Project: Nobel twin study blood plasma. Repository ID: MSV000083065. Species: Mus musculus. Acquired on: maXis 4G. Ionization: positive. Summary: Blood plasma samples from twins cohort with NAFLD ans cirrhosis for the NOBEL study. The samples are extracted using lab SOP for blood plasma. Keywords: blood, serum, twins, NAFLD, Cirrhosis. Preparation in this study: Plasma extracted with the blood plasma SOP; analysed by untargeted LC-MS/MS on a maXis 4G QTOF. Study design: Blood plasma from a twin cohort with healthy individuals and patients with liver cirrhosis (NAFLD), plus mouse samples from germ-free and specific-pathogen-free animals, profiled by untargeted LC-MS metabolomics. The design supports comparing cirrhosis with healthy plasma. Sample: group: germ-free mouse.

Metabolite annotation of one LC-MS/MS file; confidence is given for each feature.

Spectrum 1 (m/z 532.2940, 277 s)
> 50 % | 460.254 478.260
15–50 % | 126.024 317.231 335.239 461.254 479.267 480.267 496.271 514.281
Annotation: C26H46NO8S+; most likely C26H45NO8S as [M+H]+. No structure assigned. Class: Steroids and steroid derivatives. (p = 0.97).
Peak formulas, by exact mass: 126.024 C2H8NO3S+ | 317.231 C21H33S+ | 335.239 C24H31O+ | 460.254 C26H38NO4S+ loss of H8O4 | 479.267 C23H43O8S+ loss of C3H3N

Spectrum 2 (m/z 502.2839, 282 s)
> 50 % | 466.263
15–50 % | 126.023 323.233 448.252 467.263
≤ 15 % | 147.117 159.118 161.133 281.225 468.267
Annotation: C25H44NO7S+; most likely C25H43NO7S as [M+H]+. No structure assigned. Class: Steroids and steroid derivatives. (p = 0.95).
Candidates for C25H43NO7S [M+H]+, with the chance of each: 14% CC(CC(=O)NCCS(=O)(=O)O)C1CCC2C3C(O)C(O)C4CC(O)CCC4(C)C3CCC12C (in silico) | 6% CC(CC(=O)NCCS(=O)(=O)O)C1CCC2C3C(O)CC4CC(O)CCC4(C)C3CC(O)C12C | 80% other
Peak formulas, by exact mass: 126.023 C2H8NO3S+ | 147.117 C11H15+ | 159.118 C12H15+ | 161.133 C12H17+ | 466.263 C25H40NO5S+ loss of 2 H2O

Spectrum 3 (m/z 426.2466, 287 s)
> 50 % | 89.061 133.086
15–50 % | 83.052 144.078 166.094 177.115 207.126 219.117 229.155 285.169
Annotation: Unassigned.

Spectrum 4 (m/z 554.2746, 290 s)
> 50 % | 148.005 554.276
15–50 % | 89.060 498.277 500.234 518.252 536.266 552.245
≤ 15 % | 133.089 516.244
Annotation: Composition C26H45NNaO8S+; not identified further. Class: Steroids and steroid derivatives. (p = 0.96).
Peak formulas, by exact mass: 89.060 C4H9O2+ | 133.089 C9H11N+• | 148.005 C2H7NNaO3S+ | 536.266 C26H43NNaO7S+ loss of H2O | 554.276 C26H45NNaO8S+ (precursor)

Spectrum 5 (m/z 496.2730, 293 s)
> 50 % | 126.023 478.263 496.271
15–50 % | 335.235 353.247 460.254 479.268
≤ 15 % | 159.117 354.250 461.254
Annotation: Level 3: C26H41NO6S | [M+H]+ | CC(CCC(=O)NCCS(=O)(=O)O)C1CCC2C3C=CC4CC(=O)CCC4(C)C3CC(O)C12C or isomer.
Peak formulas, by exact mass: 126.023 C2H8NO3S+ | 159.117 C12H15+ | 460.254 C26H38NO4S+ loss of 2 H2O | 478.263 C26H40NO5S+ loss of H2O | 496.271 C26H42NO6S+ (precursor)
